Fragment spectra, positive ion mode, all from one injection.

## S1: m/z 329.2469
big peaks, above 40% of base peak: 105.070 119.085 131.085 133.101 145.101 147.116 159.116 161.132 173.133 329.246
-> Composition C22H33O2+; not identified further. Class: Fatty Acyls. Estimated probability 1.00. RT = 8.5 min.
Peak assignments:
105.070 = C8H9+
119.085 = C9H11+
131.085 = C10H11+
133.101 = C10H13+
145.101 = C11H13+
147.116 = C11H15+
159.116 = C12H15+
161.132 = C12H17+
173.133 = C13H17+
329.246 = precursor

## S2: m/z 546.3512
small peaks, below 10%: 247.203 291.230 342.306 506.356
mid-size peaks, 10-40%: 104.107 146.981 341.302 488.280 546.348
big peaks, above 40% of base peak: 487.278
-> C26H54NO7P, [M+Na]+: LPC 18:0 or an isomer (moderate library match). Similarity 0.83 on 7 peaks. RT = 6.8 min.
Peak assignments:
104.107 = C5H14NO+
146.981 = C2H5NaO4P+
341.302 = C21H41O3+
487.278 = C23H45NaO7P+
546.348 = precursor

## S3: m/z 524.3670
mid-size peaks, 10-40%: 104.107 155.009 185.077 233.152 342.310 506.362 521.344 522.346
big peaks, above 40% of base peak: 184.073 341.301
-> lysophosphatidylcholine; LPC 18:0; C26H54NO7P; [M+H]+. RT = 7.4 min.
Peak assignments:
104.107 = C5H14NO+
184.073 = C5H15NO4P+
233.152 = C15H21O2+
506.362 = C26H53NO6P+

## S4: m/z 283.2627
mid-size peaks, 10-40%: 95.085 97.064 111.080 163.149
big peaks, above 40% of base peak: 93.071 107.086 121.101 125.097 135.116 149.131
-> Likely formula C18H34O2 ([M+H]+, ion C18H35O2+). Estimated probability 0.82. RT = 9.3 min.
Peak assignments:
93.071 = C7H9+
95.085 = C7H11+
107.086 = C8H11+
111.080 = C7H11O+
121.101 = C9H13+
125.097 = C8H13O+
135.116 = C10H15+
149.131 = C11H17+

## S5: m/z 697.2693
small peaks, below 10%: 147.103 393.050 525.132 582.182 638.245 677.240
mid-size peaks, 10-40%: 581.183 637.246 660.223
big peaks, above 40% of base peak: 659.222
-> No confident match or formula. RT = 9.7 min

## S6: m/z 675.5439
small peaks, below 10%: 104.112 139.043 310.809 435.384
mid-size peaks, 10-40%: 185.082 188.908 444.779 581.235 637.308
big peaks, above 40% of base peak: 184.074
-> Lipid: SM 32:1;O2 (C37H75N2O6P, [M+H]+). RT = 9.8 min.
Peak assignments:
184.074 = C5H15NO4P+
435.384 = C28H51O3+

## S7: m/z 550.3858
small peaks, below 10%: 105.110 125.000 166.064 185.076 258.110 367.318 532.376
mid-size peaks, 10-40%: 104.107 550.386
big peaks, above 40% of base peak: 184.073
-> LPC 20:1, C28H56NO7P, [M+H]+; lysophosphatidylcholine by its class-specific fragments. The chain is known only by its carbons and double bonds. RT = 7.0 min.
Peak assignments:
104.107 = C5H14NO+
125.000 = C2H6O4P+
184.073 = C5H15NO4P+
367.318 = C23H43O3+
532.376 = C28H55NO6P+
550.386 = precursor

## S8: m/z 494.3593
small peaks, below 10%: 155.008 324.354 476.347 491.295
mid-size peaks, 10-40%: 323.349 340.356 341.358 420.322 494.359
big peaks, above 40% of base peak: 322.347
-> [M+H]+ of LPE O-20:1, C25H52NO6P. Estimated probability 0.93. RT = 7.9 min.
Peak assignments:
322.347 = C22H44N+
340.356 = C22H46NO+
420.322 = C22H47NO4P+
476.347 = C25H51NO5P+
494.359 = precursor

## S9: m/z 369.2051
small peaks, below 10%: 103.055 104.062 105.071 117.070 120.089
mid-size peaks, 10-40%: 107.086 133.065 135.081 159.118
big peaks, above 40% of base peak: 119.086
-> Composition C23H29O4+; not identified further. Class: Benzene and substituted derivatives. Estimated probability 0.99. RT = 7.3 min.
Chance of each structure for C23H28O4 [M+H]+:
0.06 Cc1ccc(C2OCC3(CO2)COC(c2ccc(C)cc2C)OC3)c(C)c1
0.05 Cc1cc(C)cc(C2OCC3(CO2)COC(c2cc(C)cc(C)c2)OC3)c1
0.05 Cc1ccc(C2OCC3(CO2)COC(c2ccc(C)c(C)c2)OC3)cc1C (in silico)
0.04 Cc1ccc(C)c(C2OCC3(CO2)COC(c2cc(C)ccc2C)OC3)c1
0.03 Cc1cccc(C)c1C1OCC2(CO1)COC(c1c(C)cccc1C)OC2
0.77 other
Peak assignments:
103.055 = C8H7+
107.086 = C8H11+
117.070 = C9H9+
119.086 = C9H11+
133.065 = C9H9O+
135.081 = C9H11O+

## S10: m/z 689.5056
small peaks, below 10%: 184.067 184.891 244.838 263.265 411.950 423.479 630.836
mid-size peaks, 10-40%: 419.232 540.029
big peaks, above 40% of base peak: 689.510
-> No annotation. RT = 9.8 min

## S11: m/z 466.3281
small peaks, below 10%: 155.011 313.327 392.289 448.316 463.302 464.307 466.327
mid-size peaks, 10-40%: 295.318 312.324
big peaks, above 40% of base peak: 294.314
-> Likely formula C23H48NO6P ([M+H]+, ion C23H49NO6P+). Class: Glycerophospholipids. Estimated probability 0.98. RT = 7.0 min.
Chance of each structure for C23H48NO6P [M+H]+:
0.09 CCCCCCCCC=CCCCCCCCCNCCOP(=O)(O)OCC(O)CO (in silico)
0.91 other
Peak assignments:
155.011 = C3H8O5P+
294.314 = C20H40N+
312.324 = C20H42NO+
392.289 = C20H43NO4P+
448.316 = C23H47NO5P+
466.327 = precursor

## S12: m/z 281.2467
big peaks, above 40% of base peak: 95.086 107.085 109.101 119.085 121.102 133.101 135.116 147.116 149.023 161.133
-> Composition C18H33O2+; not identified further. Estimated probability 1.00. RT = 8.6 min.
Peak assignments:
95.086 = C7H11+
107.085 = C8H11+
109.101 = C8H13+
119.085 = C9H11+
133.101 = C10H13+
135.116 = C10H15+
147.116 = C11H15+

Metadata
Sample origin: Homo sapiens
Instrument: maXis
Study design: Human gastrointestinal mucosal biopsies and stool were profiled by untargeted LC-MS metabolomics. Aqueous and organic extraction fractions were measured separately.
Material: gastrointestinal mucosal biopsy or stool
Method: organic extract, maXis
Data set: Human dataset
MassIVE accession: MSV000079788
